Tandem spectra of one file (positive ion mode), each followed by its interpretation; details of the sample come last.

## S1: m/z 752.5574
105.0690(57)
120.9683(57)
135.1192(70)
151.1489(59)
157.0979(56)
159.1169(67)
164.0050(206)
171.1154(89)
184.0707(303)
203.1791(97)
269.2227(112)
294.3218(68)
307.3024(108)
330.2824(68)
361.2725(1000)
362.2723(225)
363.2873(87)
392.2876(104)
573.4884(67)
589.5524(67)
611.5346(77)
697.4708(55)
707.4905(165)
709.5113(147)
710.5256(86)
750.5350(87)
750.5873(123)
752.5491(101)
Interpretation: The ion is C43H79NO7P+. Class: Glycerophospholipids. Estimated probability 0.98. RT 12.7 min.
Annotated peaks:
- 105.0690 C8H9+
- 120.9683 C2H2O4P+
- 159.1169 C12H15+
- 171.1154 C13H15+
- 203.1791 C15H23+
- 361.2725 C23H37O3+
- 363.2873 C23H39O3+
- 589.5524 C39H73O3+
- 709.5113 C41H74O7P+ loss of C2H5N
- 752.5491 precursor

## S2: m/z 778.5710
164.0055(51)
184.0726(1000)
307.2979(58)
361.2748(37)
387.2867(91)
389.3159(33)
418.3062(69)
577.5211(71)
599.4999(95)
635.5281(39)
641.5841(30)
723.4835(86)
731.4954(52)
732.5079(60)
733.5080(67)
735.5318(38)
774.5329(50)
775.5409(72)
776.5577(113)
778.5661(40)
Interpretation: Ion formula probably C45H81NO7P+. Class: Glycerophospholipids. Estimated probability 0.75. RT 12.9 min.
Annotated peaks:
- 307.2979 C21H39O+
- 387.2867 C25H39O3+
- 418.3062 C22H45NO4P+
- 599.4999 C39H67O4+
- 778.5661 precursor

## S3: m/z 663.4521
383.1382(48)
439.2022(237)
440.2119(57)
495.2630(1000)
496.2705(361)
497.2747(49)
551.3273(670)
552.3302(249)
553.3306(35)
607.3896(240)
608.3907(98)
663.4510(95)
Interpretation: Neutral formula C42H63O4P ([M+H]+); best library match Tris(2,4-di-tert-butylphenyl)phosphate, SMILES O(c1ccc(C(C)(C)C)cc1C(C)(C)C)P(=O)(Oc1ccc(C(C)(C)C)cc1C(C)(C)C)Oc1ccc(C(C)(C)C)cc1C(C)(C)C. Compound class: Organic acids and derivatives / Organic phosphoric acids and derivatives. RT 13.1 min.
Annotated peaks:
- 383.1382 C22H24O4P+
- 439.2022 C26H32O4P+
- 495.2630 C30H40O4P+
- 496.2705 C30H41O4P+•
- 551.3273 C34H48O4P+
- 607.3896 C38H56O4P+ loss of C4H8
- 663.4510 precursor

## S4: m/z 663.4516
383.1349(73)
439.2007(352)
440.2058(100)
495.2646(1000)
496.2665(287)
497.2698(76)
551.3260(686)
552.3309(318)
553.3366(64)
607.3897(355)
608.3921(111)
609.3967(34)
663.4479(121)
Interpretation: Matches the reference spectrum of Tris(2,4-di-tert-butylphenyl)phosphate. Formula C42H63O4P, ion [M+H]+, structure CC(C)(C)c1ccc(OP(=O)(Oc2ccc(C(C)(C)C)cc2C(C)(C)C)Oc2ccc(C(C)(C)C)cc2C(C)(C)C)c(C(C)(C)C)c1. (Organic phosphoric acids and derivatives). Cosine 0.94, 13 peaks. RT 13.1 min.
Annotated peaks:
- 439.2007 C26H32O4P+
- 495.2646 C30H40O4P+
- 551.3260 C34H48O4P+
- 607.3897 C38H56O4P+ loss of C4H8
- 663.4479 precursor

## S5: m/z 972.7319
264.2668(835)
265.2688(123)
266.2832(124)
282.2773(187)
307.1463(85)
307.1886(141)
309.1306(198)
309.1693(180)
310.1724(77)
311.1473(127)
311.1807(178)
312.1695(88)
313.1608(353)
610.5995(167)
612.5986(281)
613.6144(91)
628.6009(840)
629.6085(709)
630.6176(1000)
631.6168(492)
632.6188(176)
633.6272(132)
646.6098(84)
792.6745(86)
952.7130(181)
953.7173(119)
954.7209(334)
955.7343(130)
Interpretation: Likely formula C54H101NO13 ([M+H]+, ion C54H102NO13+). Class: Sphingolipids. Estimated probability 0.94. RT 13.2 min.
Annotated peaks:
- 264.2668 C18H34N+
- 266.2832 C18H36N+
- 282.2773 C18H36NO+
- 307.1463 C24H19+
- 307.1886 C18H27O4+
- 309.1693 C17H25O5+
- 311.1473 C16H23O6+
- 628.6009 C42H78NO2+
- 630.6176 C42H80NO2+
- 646.6098 C42H80NO3+
- 953.7173 C54H99NO12+•
- 954.7209 C54H100NO12+ loss of H2O

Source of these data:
Species: Homo sapiens
MS platform: maXis
Clinical group: cystic fibrosis
Material: sputum
Method: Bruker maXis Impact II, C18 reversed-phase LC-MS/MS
Extract: ethyl acetate and methanol
Dataset: Longitudinal CF Sputum Samples
